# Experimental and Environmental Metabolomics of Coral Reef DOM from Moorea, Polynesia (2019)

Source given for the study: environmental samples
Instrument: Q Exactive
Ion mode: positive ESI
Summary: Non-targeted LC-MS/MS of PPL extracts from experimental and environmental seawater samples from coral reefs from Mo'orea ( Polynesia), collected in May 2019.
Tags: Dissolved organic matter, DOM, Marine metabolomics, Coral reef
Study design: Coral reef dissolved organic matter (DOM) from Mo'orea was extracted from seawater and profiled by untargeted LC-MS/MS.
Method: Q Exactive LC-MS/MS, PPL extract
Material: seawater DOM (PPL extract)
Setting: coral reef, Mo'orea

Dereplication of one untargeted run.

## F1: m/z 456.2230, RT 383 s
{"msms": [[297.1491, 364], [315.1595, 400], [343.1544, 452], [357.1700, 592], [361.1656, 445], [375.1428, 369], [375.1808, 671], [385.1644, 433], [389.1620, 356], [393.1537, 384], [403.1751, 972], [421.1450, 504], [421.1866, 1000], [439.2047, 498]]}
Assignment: C22H34NO9+; most likely C22H30O9 as [M+NH4]+. No structure assigned. Confidence 0.98.
Fragment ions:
- 297.1491 C19H21O3+
- 315.1595 C19H23O4+
- 343.1544 C20H23O5+
- 357.1700 C21H25O5+
- 361.1656 C20H25O6+
- 375.1808 C21H27O6+
- 385.1644 C22H25O6+
- 393.1537 C20H25O8+
- 403.1751 C22H27O7+
- 421.1866 C22H29O8+

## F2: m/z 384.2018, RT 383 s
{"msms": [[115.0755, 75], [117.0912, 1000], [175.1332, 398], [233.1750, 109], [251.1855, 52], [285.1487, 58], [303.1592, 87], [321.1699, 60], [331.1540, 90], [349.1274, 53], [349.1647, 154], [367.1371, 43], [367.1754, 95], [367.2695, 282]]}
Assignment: C19H30NO7+; most likely C19H26O7 as [M+NH4]+. No structure assigned. Confidence 0.99.
Fragment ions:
- 115.0755 C6H11O2+
- 117.0912 C6H13O2+
- 175.1332 C9H19O3+
- 233.1750 C12H25O4+
- 285.1487 C18H21O3+
- 303.1592 C18H23O4+
- 321.1699 C18H25O5+
- 331.1540 C19H23O5+
- 349.1647 C19H25O6+
- 367.1754 C19H27O7+

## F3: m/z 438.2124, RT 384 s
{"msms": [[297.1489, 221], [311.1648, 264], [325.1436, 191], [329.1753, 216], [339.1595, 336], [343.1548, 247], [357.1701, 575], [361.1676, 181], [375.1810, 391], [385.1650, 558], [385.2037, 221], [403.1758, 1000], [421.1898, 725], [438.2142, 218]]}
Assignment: C22H32NO8+; most likely C22H28O8 as [M+NH4]+. No structure assigned. Confidence 0.98.
Fragment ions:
- 297.1489 C19H21O3+
- 311.1648 C20H23O3+
- 325.1436 C20H21O4+
- 329.1753 C20H25O4+
- 339.1595 C21H23O4+
- 343.1548 C20H23O5+
- 357.1701 C21H25O5+
- 375.1810 C21H27O6+
- 385.1650 C22H25O6+
- 403.1758 C22H27O7+
- 438.2142 C22H32NO8+ (precursor)

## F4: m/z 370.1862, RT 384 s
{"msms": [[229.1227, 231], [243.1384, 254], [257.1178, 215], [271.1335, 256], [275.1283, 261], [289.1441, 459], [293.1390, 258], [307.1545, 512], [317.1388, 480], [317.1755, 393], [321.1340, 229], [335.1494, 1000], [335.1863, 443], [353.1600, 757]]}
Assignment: C18H28NO7+; most likely C18H24O7 as [M+NH4]+. No structure assigned. Confidence 0.99.
Fragment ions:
- 229.1227 C15H17O2+
- 243.1384 C16H19O2+
- 257.1178 C16H17O3+
- 271.1335 C17H19O3+
- 275.1283 C16H19O4+
- 289.1441 C17H21O4+
- 293.1390 C16H21O5+
- 307.1545 C17H23O5+
- 317.1388 C18H21O5+
- 321.1340 C17H21O6+
- 335.1494 C18H23O6+
- 353.1600 C18H25O7+

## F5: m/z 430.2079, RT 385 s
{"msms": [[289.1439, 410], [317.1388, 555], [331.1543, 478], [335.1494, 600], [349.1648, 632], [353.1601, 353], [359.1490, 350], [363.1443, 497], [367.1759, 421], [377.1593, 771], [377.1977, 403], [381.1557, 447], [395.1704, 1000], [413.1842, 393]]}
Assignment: C20H32NO9+; most likely C20H28O9 as [M+NH4]+. No structure assigned. Confidence 0.99.
Fragment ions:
- 289.1439 C17H21O4+
- 317.1388 C18H21O5+
- 331.1543 C19H23O5+
- 335.1494 C18H23O6+
- 349.1648 C19H25O6+
- 353.1601 C18H25O7+
- 359.1490 C20H23O6+
- 363.1443 C19H23O7+
- 367.1759 C19H27O7+
- 377.1593 C20H25O7+
- 381.1557 C19H25O8+
- 395.1704 C20H27O8+

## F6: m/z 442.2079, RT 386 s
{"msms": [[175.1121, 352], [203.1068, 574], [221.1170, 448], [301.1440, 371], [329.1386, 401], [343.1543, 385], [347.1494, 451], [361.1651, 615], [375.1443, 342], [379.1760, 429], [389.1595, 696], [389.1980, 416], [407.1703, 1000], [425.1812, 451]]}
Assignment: Composition C21H32NO9+; not identified further. Confidence 1.00.
Fragment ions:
- 175.1121 C12H15O+
- 203.1068 C13H15O2+
- 221.1170 C13H17O3+
- 301.1440 C18H21O4+
- 329.1386 C19H21O5+
- 343.1543 C20H23O5+
- 347.1494 C19H23O6+
- 361.1651 C20H25O6+
- 375.1443 C20H23O7+
- 379.1760 C20H27O7+
- 389.1595 C21H25O7+
- 407.1703 C21H27O8+
- 425.1812 C21H29O9+

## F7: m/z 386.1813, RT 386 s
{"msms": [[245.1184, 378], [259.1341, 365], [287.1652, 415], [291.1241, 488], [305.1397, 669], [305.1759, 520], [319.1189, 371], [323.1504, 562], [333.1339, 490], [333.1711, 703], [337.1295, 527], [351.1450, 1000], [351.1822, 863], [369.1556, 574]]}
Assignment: C18H28NO8+; most likely C18H24O8 as [M+NH4]+. No structure assigned. Confidence 0.97.
Fragment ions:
- 245.1184 C15H17O3+
- 259.1341 C16H19O3+
- 305.1397 C17H21O5+
- 319.1189 C17H19O6+
- 323.1504 C17H23O6+
- 333.1339 C18H21O6+
- 337.1295 C17H21O7+
- 351.1450 C18H23O7+
- 369.1556 C18H25O8+

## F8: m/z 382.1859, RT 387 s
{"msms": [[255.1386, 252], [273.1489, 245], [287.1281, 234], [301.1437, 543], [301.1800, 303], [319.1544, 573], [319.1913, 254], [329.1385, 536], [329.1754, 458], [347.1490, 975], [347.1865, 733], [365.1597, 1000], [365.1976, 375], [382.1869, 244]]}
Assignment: C19H28NO7+; most likely C19H24O7 as [M+NH4]+. No structure assigned. Confidence 0.95.
Fragment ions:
- 255.1386 C17H19O2+
- 273.1489 C17H21O3+
- 287.1281 C17H19O4+
- 301.1437 C18H21O4+
- 319.1544 C18H23O5+
- 329.1385 C19H21O5+
- 347.1490 C19H23O6+
- 365.1597 C19H25O7+
- 382.1869 C19H28NO7+ (precursor)

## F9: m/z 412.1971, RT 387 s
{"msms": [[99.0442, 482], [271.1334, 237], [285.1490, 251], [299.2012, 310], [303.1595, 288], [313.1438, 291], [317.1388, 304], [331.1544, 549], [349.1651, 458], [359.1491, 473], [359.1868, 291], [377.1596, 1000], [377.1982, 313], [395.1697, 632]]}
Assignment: C20H30NO8+; most likely C20H26O8 as [M+NH4]+. No structure assigned. Confidence 1.00.
Fragment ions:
- 99.0442 C5H7O2+
- 271.1334 C17H19O3+
- 285.1490 C18H21O3+
- 303.1595 C18H23O4+
- 313.1438 C19H21O4+
- 317.1388 C18H21O5+
- 331.1544 C19H23O5+
- 349.1651 C19H25O6+
- 359.1491 C20H23O6+
- 377.1596 C20H25O7+
- 395.1697 C20H27O8+

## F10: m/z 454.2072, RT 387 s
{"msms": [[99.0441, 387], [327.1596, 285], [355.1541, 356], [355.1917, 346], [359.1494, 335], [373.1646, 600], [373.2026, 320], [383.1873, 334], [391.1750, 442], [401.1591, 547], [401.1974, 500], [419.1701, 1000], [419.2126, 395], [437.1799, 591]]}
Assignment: C22H32NO9+; most likely C22H28O9 as [M+NH4]+. No structure assigned. Confidence 0.96.
Fragment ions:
- 99.0441 C5H7O2+
- 327.1596 C20H23O4+
- 355.1541 C21H23O5+
- 359.1494 C20H23O6+
- 373.1646 C21H25O6+
- 391.1750 C21H27O7+
- 401.1591 C22H25O7+
- 419.1701 C22H27O8+
- 437.1799 C22H29O9+

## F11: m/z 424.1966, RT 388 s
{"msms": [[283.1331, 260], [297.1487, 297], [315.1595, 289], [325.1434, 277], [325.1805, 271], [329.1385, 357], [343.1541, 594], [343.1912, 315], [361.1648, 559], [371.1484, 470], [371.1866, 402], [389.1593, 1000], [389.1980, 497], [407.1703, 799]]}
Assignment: C21H30NO8+; most likely C21H26O8 as [M+NH4]+. No structure assigned. Confidence 0.95.
Fragment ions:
- 283.1331 C18H19O3+
- 297.1487 C19H21O3+
- 315.1595 C19H23O4+
- 325.1434 C20H21O4+
- 329.1385 C19H21O5+
- 343.1541 C20H23O5+
- 361.1648 C20H25O6+
- 371.1484 C21H23O6+
- 389.1593 C21H25O7+
- 407.1703 C21H27O8+

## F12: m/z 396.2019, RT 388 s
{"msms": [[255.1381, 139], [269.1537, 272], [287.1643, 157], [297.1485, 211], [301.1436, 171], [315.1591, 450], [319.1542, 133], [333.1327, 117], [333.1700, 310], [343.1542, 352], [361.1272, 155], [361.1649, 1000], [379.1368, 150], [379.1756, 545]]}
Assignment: C20H30NO7+; most likely C20H26O7 as [M+NH4]+. No structure assigned. Confidence 0.99.
Fragment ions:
- 255.1381 C17H19O2+
- 269.1537 C18H21O2+
- 287.1643 C18H23O3+
- 297.1485 C19H21O3+
- 301.1436 C18H21O4+
- 315.1591 C19H23O4+
- 319.1542 C18H23O5+
- 333.1327 C18H21O6+
- 333.1700 C19H25O5+
- 343.1542 C20H23O5+
- 361.1649 C20H25O6+
- 379.1756 C20H27O7+

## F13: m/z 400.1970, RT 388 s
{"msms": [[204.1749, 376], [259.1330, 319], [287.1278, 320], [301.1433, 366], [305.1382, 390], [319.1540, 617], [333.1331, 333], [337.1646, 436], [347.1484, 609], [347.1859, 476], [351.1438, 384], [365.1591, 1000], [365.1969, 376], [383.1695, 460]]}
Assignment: Composition C19H30NO8+; not identified further. Confidence 1.00.
Fragment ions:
- 204.1749 C14H22N+
- 259.1330 C16H19O3+
- 287.1278 C17H19O4+
- 301.1433 C18H21O4+
- 305.1382 C17H21O5+
- 319.1540 C18H23O5+
- 333.1331 C18H21O6+
- 337.1646 C18H25O6+
- 347.1484 C19H23O6+
- 351.1438 C18H23O7+
- 365.1591 C19H25O7+
- 383.1695 C19H27O8+

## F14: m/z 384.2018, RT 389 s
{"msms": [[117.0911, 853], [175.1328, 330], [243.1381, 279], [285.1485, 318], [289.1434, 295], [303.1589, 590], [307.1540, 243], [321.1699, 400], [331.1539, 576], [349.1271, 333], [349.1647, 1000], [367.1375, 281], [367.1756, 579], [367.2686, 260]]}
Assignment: C19H30NO7+; most likely C19H26O7 as [M+NH4]+. No structure assigned. Confidence 0.98.
Fragment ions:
- 117.0911 C6H13O2+
- 175.1328 C9H19O3+
- 243.1381 C16H19O2+
- 285.1485 C18H21O3+
- 289.1434 C17H21O4+
- 303.1589 C18H23O4+
- 307.1540 C17H23O5+
- 321.1699 C18H25O5+
- 331.1539 C19H23O5+
- 349.1647 C19H25O6+
- 367.1756 C19H27O7+

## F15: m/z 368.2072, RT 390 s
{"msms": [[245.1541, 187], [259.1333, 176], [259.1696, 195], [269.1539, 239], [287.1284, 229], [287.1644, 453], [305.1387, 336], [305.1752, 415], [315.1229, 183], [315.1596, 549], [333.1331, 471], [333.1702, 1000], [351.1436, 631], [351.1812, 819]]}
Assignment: C19H30NO6+; most likely C19H26O6 as [M+NH4]+. No structure assigned. Confidence 1.00.
Fragment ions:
- 245.1541 C16H21O2+
- 259.1333 C16H19O3+
- 259.1696 C17H23O2+
- 269.1539 C18H21O2+
- 287.1284 C17H19O4+
- 287.1644 C18H23O3+
- 305.1387 C17H21O5+
- 305.1752 C18H25O4+
- 315.1596 C19H23O4+
- 333.1702 C19H25O5+
- 351.1812 C19H27O6+

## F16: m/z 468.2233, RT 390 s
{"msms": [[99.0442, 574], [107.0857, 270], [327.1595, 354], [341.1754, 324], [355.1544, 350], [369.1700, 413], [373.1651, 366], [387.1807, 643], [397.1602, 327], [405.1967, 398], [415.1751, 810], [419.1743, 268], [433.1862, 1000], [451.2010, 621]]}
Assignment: Composition C23H34NO9+; not identified further. Confidence 0.99.
Fragment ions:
- 99.0442 C5H7O2+
- 107.0857 C8H11+
- 327.1595 C20H23O4+
- 341.1754 C21H25O4+
- 355.1544 C21H23O5+
- 369.1700 C22H25O5+
- 373.1651 C21H25O6+
- 387.1807 C22H27O6+
- 415.1751 C23H27O7+
- 433.1862 C23H29O8+

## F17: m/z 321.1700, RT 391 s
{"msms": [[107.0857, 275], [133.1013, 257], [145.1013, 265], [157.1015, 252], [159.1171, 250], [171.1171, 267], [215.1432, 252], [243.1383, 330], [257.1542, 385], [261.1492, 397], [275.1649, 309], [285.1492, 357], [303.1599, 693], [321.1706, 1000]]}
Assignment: Composition C18H25O5+; not identified further. Confidence 1.00.
Fragment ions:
- 107.0857 C8H11+
- 133.1013 C10H13+
- 145.1013 C11H13+
- 157.1015 C12H13+
- 159.1171 C12H15+
- 171.1171 C13H15+
- 215.1432 C15H19O+
- 243.1383 C16H19O2+
- 257.1542 C17H21O2+
- 261.1492 C16H21O3+
- 275.1649 C17H23O3+
- 285.1492 C18H21O3+
- 303.1599 C18H23O4+
- 321.1706 C18H25O5+ (precursor)

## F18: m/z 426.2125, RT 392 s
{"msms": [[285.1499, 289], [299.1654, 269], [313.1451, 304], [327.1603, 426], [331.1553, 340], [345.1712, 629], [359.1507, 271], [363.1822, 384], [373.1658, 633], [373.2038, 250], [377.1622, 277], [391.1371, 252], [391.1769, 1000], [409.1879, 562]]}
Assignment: C21H32NO8+; most likely C21H28O8 as [M+NH4]+. No structure assigned. Confidence 0.97.
Fragment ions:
- 285.1499 C18H21O3+
- 299.1654 C19H23O3+
- 327.1603 C20H23O4+
- 331.1553 C19H23O5+
- 345.1712 C20H25O5+
- 373.1658 C21H25O6+
- 391.1769 C21H27O7+

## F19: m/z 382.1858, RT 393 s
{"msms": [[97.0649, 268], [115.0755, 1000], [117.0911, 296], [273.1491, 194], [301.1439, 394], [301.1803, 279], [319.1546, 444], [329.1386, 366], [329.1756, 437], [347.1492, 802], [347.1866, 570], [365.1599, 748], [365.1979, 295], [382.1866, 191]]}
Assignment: Composition C19H28NO7+; not identified further. Confidence 0.99.
Fragment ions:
- 97.0649 C6H9O+
- 115.0755 C6H11O2+
- 117.0911 C6H13O2+
- 273.1491 C17H21O3+
- 301.1439 C18H21O4+
- 319.1546 C18H23O5+
- 329.1386 C19H21O5+
- 347.1492 C19H23O6+
- 365.1599 C19H25O7+
- 382.1866 C19H28NO7+ (precursor)

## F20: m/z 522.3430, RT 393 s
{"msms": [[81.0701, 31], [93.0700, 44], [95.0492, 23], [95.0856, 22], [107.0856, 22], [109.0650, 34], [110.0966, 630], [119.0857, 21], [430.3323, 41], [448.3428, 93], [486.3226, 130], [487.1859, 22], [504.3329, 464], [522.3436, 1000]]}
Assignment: Composition C29H48NO7+; not identified further. Confidence 1.00.
Fragment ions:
- 81.0701 C6H9+
- 93.0700 C7H9+
- 109.0650 C7H9O+
- 110.0966 C7H12N+
- 430.3323 C27H44NO3+
- 448.3428 C27H46NO4+
- 486.3226 C29H44NO5+
- 504.3329 C29H46NO6+
- 522.3436 C29H48NO7+ (precursor)
